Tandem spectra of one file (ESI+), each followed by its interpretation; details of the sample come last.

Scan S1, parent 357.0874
311.082=100 [C20H11N2O2+ loss of CH2O2]|329.093=90 [C20H13N2O3+ loss of CO]|357.088=75 [C21H13N2O4+ precursor]
What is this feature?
The ion is C21H13N2O4+. RT = 5.6 min

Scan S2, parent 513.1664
91.054=100 [C7H7+]|103.054=6 [C8H7+]|120.081=12 [C8H10N+]|198.055=7 [C12H8NO2+]|210.128=10 [C15H16N+]|230.045=4 [C12H8NO4+]|256.133=5 [C16H18NO2+]|274.087=33 [C18H12NO2+]|276.102=14 [C18H14NO2+]|302.082=15 [C19H12NO3+]|320.092=39 [C19H14NO4+]|325.019=4|330.100=6|331.109=4|376.107=3|421.156=4 [C27H21N2O3+ loss of C2H4O4]|449.151=8 [C28H21N2O4+ loss of CH2O2 + H2O]|495.154=16 [C29H23N2O6+ loss of H2O]
Identity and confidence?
C29H25N2O7+; most likely C29H24N2O7 as [M+H]+. No structure assigned. Class: Carboxylic acids and derivatives. RT = 5.7 min

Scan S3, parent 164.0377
58.996=4 [C2H3S+]|72.938=1|76.022=44 [C2H6NS+ loss of C3H4O3]|86.990=4 [C3H3OS+ loss of C2H7NO2]|100.025=3|105.001=13 [C3H5O2S+ loss of C2H5NO]|113.964=4|118.032=9 [C4H8NOS+ loss of CH2O2]|122.027=100 [C3H8NO2S+ loss of C2H2O]|131.975=4|146.027=2 [C5H8NO2S+ loss of H2O]
What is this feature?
C5H9NO3S, seen as [M+H]+. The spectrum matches N-acetyl-l-cysteine, CC(O)=NC(CS)C(=O)O (MSI level 2). Belongs to Carboxylic acids and derivatives. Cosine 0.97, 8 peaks. RT = 5.7 min

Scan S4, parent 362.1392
67.054=2|96.081=4|122.027=4|175.099=2|176.108=4|188.107=4 [C12H14NO+]|263.071=3|298.086=4|298.123=7 [C21H16NO+ loss of CH2O2 + H2O]|299.107=3|303.066=3|316.098=2|316.133=11 [C21H18NO2+ loss of CH2O2]|317.118=2|326.118=27 [C22H16NO2+ loss of 2 H2O]|334.144=8 [C21H20NO3+ loss of CO]|344.129=100 [C22H18NO3+ loss of H2O]|362.139=57 [C22H20NO4+ precursor]
Which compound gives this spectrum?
C22H20NO4+; most likely C22H19NO4 as [M+H]+. No structure assigned. RT = 5.7 min

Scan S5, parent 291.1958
67.055=10 [C5H7+]|79.055=12 [C6H7+]|81.070=13 [C6H9+]|93.070=14 [C7H9+]|95.086=10 [C7H11+]|107.086=11 [C8H11+]|117.070=12 [C9H9+]|119.086=14 [C9H11+]|121.101=13|131.086=15 [C10H11+]|133.102=10 [C10H13+]|145.101=13 [C11H13+]|147.081=14 [C10H11O+]|161.096=10 [C11H13O+]|255.174=14 [C18H23O+ loss of 2 H2O]|263.071=19|273.185=100 [C18H25O2+ loss of H2O]|291.196=40 [C18H27O3+ precursor]
What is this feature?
Level 3: related to the [M+H-H2O]+ ion of Prostaglandin A1, CCCCCC(O)C=CC1C=CC(=O)C1CCCCCCC(=O)O, with -C2H4 (-28.0313 Da). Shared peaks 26, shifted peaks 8. Ion formula C18H27O3+. The link is tentative. RT = 5.8 min

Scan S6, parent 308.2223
57.070=39 [C4H9+]|85.065=41 [C5H9O+]|96.081=3|108.081=16 [C7H10N+]|188.144=5 [C13H18N+]|192.139=2|206.154=100 [C13H20NO+]|222.148=3|224.165=76 [C13H22NO2+ loss of C5H8O]|233.012=2|244.043=2|272.201=2|275.007=8|277.995=2|290.030=4|290.212=21 [C18H28NO2+ loss of H2O]|293.017=4|308.223=54 [C18H30NO3+ precursor]
What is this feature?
C18H30NO3+; most likely C18H29NO3 as [M+H]+. No structure assigned. RT = 5.8 min

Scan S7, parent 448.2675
70.066=1 [C4H8N+]|75.014=2|152.032=11 [C5H7NNaO3+]|170.042=11 [C5H9NNaO4+]|236.093=8 [C12H14NO4+]|238.055=2|266.049=2|300.230=4 [C18H31NNaO+]|301.214=3 [C18H30NaO2+]|313.374=1|319.225=12 [C18H32NaO3+]|368.857=1|402.260=2 [C22H37NNaO4+ loss of CH2O2]|430.257=5 [C23H37NNaO5+ loss of H2O]|448.268=100 [C23H39NNaO6+ precursor]
Which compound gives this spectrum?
C23H39NNaO6+; most likely C23H39NO6 as [M+Na]+. No structure assigned. Class: Carboxylic acids and derivatives. RT = 5.8 min

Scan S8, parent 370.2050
69.070=8 [C5H9+]|76.022=8 [C2H6NS+]|81.070=8 [C6H9+]|84.045=30 [C4H6NO+]|95.049=9 [C6H7O+]|95.086=8 [C7H11+]|107.086=7 [C8H11+]|118.032=13 [C4H8NOS+]|122.027=11 [C3H8NO2S+]|130.050=100 [C5H8NO3+]|189.164=11 [C14H21+]|197.136=8 [C12H21S+]|207.175=8 [C14H23O+]|223.152=45 [C14H23S+]|237.167=7 [C15H25S+]|282.189=23 [C16H28NOS+ loss of C3H4O3]|283.173=13 [C16H27O2S+ loss of C3H5NO2]|342.210=12 [C18H32NO3S+ loss of CO]
Which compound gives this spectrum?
Ion formula probably C19H32NO4S+. Class: Carboxylic acids and derivatives. RT = 5.8 min

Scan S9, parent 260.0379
61.978=2|91.867=2|143.999=1|172.021=2|184.023=2|187.959=2|200.156=2|204.900=2|212.965=2|225.036=2|228.012=77|246.022=100 [C12H8NO3S+ loss of CH2]|260.038=54 [C13H10NO3S+ precursor]
What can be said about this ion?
C13H10NO3S+; most likely C13H9NO3S as [M+H]+. No structure assigned. RT = 5.8 min

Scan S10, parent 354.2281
67.055=17 [C5H7+]|69.070=5 [C5H9+]|81.070=17 [C6H9+]|84.045=45 [C4H6NO+]|95.086=15 [C7H11+]|102.055=31 [C4H8NO2+]|107.086=5 [C8H11+]|109.101=10 [C8H13+]|119.086=6 [C9H11+]|123.117=8 [C9H15+]|130.050=100 [C5H8NO3+]|133.101=6 [C10H13+]|148.061=74 [C5H10NO4+]|189.164=12 [C14H21+]|207.175=18 [C14H23O+]|262.217=4|308.223=9 [C18H30NO3+ loss of CH2O2]|354.228=9 [C19H32NO5+ precursor]
Which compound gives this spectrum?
Level 3: related to the [M+H-H2O]+ ion of 3-hydroxylauroyl glutamic acid, CCCCCCCCCC(O)CC(=O)NC(CCC(=O)O)C(=O)O, with +C2H2 (+26.0157 Da). 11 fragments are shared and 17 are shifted. That gives C19H32NO5+. Likely change: C2H2 more (two carbons and a double bond). RT = 5.9 min

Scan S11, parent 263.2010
67.055=18 [C5H7+]|79.055=18 [C6H7+]|81.070=19 [C6H9+]|91.054=7 [C7H7+]|93.070=37 [C7H9+]|95.086=13 [C7H11+]|107.086=24 [C8H11+]|109.101=6 [C8H13+]|119.086=6 [C9H11+]|121.101=84 [C9H13+]|133.101=8 [C10H13+]|135.117=45 [C10H15+]|147.117=6 [C11H15+]|149.133=7 [C11H17+]|163.112=6 [C11H15O+]|227.180=6 [C17H23+ loss of 2 H2O]|245.190=8 [C17H25O+ loss of H2O]|263.201=100 [C17H27O2+ precursor]
What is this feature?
The ion is C17H27O2+. Class: Fatty Acyls. RT = 5.9 min

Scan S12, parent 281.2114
67.055=17 [C5H7+]|81.070=18 [C6H9+]|83.086=27 [C6H11+]|93.070=23 [C7H9+]|95.086=17 [C7H11+]|107.086=17 [C8H11+]|121.101=52 [C9H13+]|133.101=33 [C10H13+]|135.117=35 [C10H15+]|137.096=36 [C9H13O+]|147.117=21 [C11H15+]|149.097=18 [C10H13O+]|151.112=33 [C10H15O+]|163.112=12 [C11H15O+]|227.179=24 [C17H23+ loss of 3 H2O]|245.190=28 [C17H25O+ loss of 2 H2O]|263.201=100 [C17H27O2+ loss of H2O]|281.212=45 [C17H29O3+ precursor]
What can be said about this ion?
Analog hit: FA 18:2;O3 | [M+H-H2O]+ | delta -30.0106 | -CH2O. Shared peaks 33, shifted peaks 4. That gives C17H29O3+. The formula is firmer than the structure. RT = 5.9 min

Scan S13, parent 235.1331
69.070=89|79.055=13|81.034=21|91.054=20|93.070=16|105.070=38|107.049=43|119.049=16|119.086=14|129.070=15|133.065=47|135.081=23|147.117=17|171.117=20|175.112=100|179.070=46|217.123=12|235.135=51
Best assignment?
Unassigned. RT = 5.9 min

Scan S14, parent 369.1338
71.086=5 [C5H11+]|95.049=1|99.081=4|123.080=1|125.024=1|141.091=39 [C8H13O2+]|159.044=3|175.039=11 [C10H7O3+]|183.047=2|183.102=100 [C10H15O3+]|187.039=10 [C11H7O3+]|195.102=63 [C11H15O3+]|201.055=12 [C12H9O3+]|205.049=1|229.050=10 [C13H9O4+]|253.049=1|271.060=3|369.134=64 [C21H21O6+ precursor]
Annotation?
C21H21O6+; most likely C21H20O6 as [M+H]+. No structure assigned. RT = 6.0 min

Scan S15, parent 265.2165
67.055=72 [C5H7+]|69.070=10 [C5H9+]|79.054=7 [C6H7+]|81.070=91 [C6H9+]|93.070=8 [C7H9+]|95.086=100 [C7H11+]|107.086=13 [C8H11+]|109.101=57 [C8H13+]|121.101=11 [C9H13+]|123.117=41 [C9H15+]|135.117=10 [C10H15+]|137.132=12 [C10H17+]|149.096=10 [C10H13O+]|149.133=6 [C11H17+]|159.117=6|173.132=7|205.160=9 [C14H21O+ loss of C3H8O]|265.216=42 [C17H29O2+ precursor]
Best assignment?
The ion is C17H29O2+. RT = 6.0 min

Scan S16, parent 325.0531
218.073=2|233.060=3|246.068=2|261.055=16 [C17H9O3+ loss of CH4OS]|263.070=43 [C17H11O3+ loss of CH2OS]|273.055=25|274.063=11 [C18H10O3+•]|279.047=3|307.043=100 [C18H11O3S+ loss of H2O]|325.053=2 [C18H13O4S+ precursor]
What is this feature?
Ion formula probably C18H13O4S+. RT = 6.1 min

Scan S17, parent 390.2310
55.018=12 [C3H3O+]|69.070=24 [C5H9+]|76.022=52 [C2H6NS+]|83.086=18 [C6H11+]|84.044=13 [C4H6NO+]|97.101=20 [C7H13+]|118.032=100 [C4H8NOS+]|121.101=12 [C9H13+]|130.050=17 [C5H8NO3+]|135.117=10 [C10H15+]|146.027=96 [C5H8NO2S+]|209.190=49 [C14H25O+]|272.038=12|273.041=14|284.205=50 [C16H30NOS+]|308.204=10 [C18H30NOS+ loss of CH6O4]|326.215=12 [C18H32NO2S+ loss of CH2O2 + H2O]|344.225=13 [C18H34NO3S+ loss of CH2O2]
What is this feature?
C19H36NO5S+; most likely C19H35NO5S as [M+H]+. No structure assigned. Class: Carboxylic acids and derivatives. RT = 6.1 min.
Possible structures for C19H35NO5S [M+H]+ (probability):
- CCCCCCCCCCCC(CC(=O)O)SCC(NC(C)=O)C(=O)O (in silico): 0.11
- CCCCCCCCC(C)C(SCC(NC(C)=O)C(=O)O)C(C)C(=O)O (in silico): 0.03
- CCCCCCCCCCCC(O)CC(=O)SCC(NC(C)=O)C(=O)O (in silico): 0.03
- none of these: 0.83

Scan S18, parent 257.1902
55.055=8 [C4H7+]|67.055=20 [C5H7+]|83.086=11 [C6H11+]|109.101=7 [C8H13+]|117.070=8 [C9H9+]|131.086=29 [C10H11+]|140.068=14|143.086=34 [C11H11+]|145.101=84 [C11H13+]|163.112=10 [C11H15O+ loss of C7H10]|171.117=16 [C13H15+ loss of C5H10O]|175.112=9 [C12H15O+ loss of C6H10]|183.117=17 [C14H15+ loss of C4H10O]|189.127=19 [C13H17O+ loss of C5H8]|197.132=13 [C15H17+ loss of C3H8O]|201.128=8 [C14H17O+ loss of C4H8]|239.180=17 [C18H23+ loss of H2O]|257.190=100 [C18H25O+ precursor]
Identity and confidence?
The ion is C18H25O+. RT = 6.1 min

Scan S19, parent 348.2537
82.065=1|136.062=5|136.112=1 [C9H14N+]|140.107=1 [C8H14NO+]|150.091=4 [C9H12NO+]|151.100=1|164.107=14 [C10H14NO+]|168.102=1 [C9H14NO2+]|177.115=1|190.123=1 [C12H16NO+]|262.216=1 [C17H28NO+ loss of C4H6O2]|274.253=1 [C19H32N+ loss of C2H2O3]|276.269=1 [C19H34N+ loss of C2O3]|302.248=21 [C20H32NO+ loss of CH2O2]|304.264=1 [C20H34NO+ loss of CO2]|320.258=6 [C20H34NO2+ loss of CO]|330.243=5 [C21H32NO2+ loss of H2O]|348.254=100 [C21H34NO3+ precursor]
What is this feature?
The ion is C21H34NO3+. RT = 6.3 min

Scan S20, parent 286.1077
184.039=1|212.035=2|218.045=2|225.079=2|226.050=100 [C13H8NO3+ loss of C3H8O]|226.087=3|230.046=4 [C12H8NO4+ loss of C4H8]|240.065=2|240.102=6 [C15H14NO2+ loss of CH2O2]|250.087=2|253.074=1|258.022=4|268.097=29 [C16H14NO3+ loss of H2O]|286.108=29 [C16H16NO4+ precursor]
What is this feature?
C16H16NO4+; most likely C16H15NO4 as [M+H]+. No structure assigned. RT = 6.3 min

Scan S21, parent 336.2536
57.070=17 [C4H9+]|85.065=17 [C5H9O+]|96.081=2|108.081=7 [C7H10N+]|234.186=100 [C15H24NO+]|250.181=2|252.196=41 [C15H26NO2+ loss of C5H8O]|318.243=4|336.254=34 [C20H34NO3+ precursor]
What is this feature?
The ion is C20H34NO3+. RT = 6.4 min

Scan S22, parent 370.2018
96.081=2|149.120=1|160.112=32 [C11H14N+]|170.097=6 [C12H12N+]|171.105=2|188.107=84 [C12H14NO+]|202.123=12 [C13H16NO+]|210.092=4|212.107=7 [C14H14NO+]|226.775=1|228.101=1|230.119=7 [C14H16NO2+]|256.097=100 [C15H14NO3+]|274.108=13 [C15H16NO4+ loss of C7H12]|324.196=2|326.213=1|352.191=15 [C22H26NO3+ loss of H2O]|370.202=27 [C22H28NO4+ precursor]
Which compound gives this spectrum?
The ion is C22H28NO4+. RT = 6.5 min

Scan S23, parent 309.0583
72.956=1|81.070=1|95.086=2|113.096=2|142.189=1|144.027=1|147.128=1|233.060=17 [C16H9O2+ loss of C2H4OS]|261.055=75 [C17H9O3+ loss of CH4S]|291.195=4|294.035=25 [C17H10O3S+•]|309.058=100 [C18H13O3S+ precursor]
Best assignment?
The ion is best explained as C18H13O3S+. RT = 6.6 min

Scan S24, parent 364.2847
57.070=16 [C4H9+]|69.070=7 [C5H9+]|85.065=14 [C5H9O+]|93.070=5 [C7H9+]|96.081=3|97.065=4|107.086=5 [C8H11+]|108.081=7 [C7H10N+]|135.117=15 [C10H15+]|153.128=8 [C10H17O+]|164.143=4 [C11H18N+]|166.159=51 [C11H20N+]|192.138=7 [C12H18NO+]|217.144=9|262.217=100 [C17H28NO+]|280.227=38 [C17H30NO2+ loss of C5H8O]|346.274=43 [C22H36NO2+ loss of H2O]|364.285=57 [C22H38NO3+ precursor]
What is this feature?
C22H38NO3+; most likely C22H37NO3 as [M+H]+. No structure assigned. RT = 7.0 min

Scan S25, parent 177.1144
54.034=13 [C3H4N+]|68.050=6 [C4H6N+]|82.053=13|83.056=9|94.053=4 [C5H6N2+•]|95.061=32 [C5H7N2+ loss of C4H6N2]|96.064=4|109.077=7 [C6H9N2+ loss of C3H4N2]|122.071=24 [C6H8N3+ loss of C3H5N]|134.071=8 [C7H8N3+ loss of C2H5N]|135.067=8 [C6H7N4+ loss of C3H6]|135.077=12|136.085=31|137.095=6 [C7H11N3+•]|150.067=4|150.103=10 [C8H12N3+ loss of HCN]|160.087=5 [C9H10N3+ loss of NH3]|177.114=100 [C9H13N4+ precursor]
Annotation?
The ion is C9H13N4+. RT = 10.1 min

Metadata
Source given for the study: Bacteria
Instrument: Q Exactive
Strain: JB182
Treatment: iron added
Dataset: Cheese culture extracts 20190516
Keywords: cheese, bacteria, siderophore
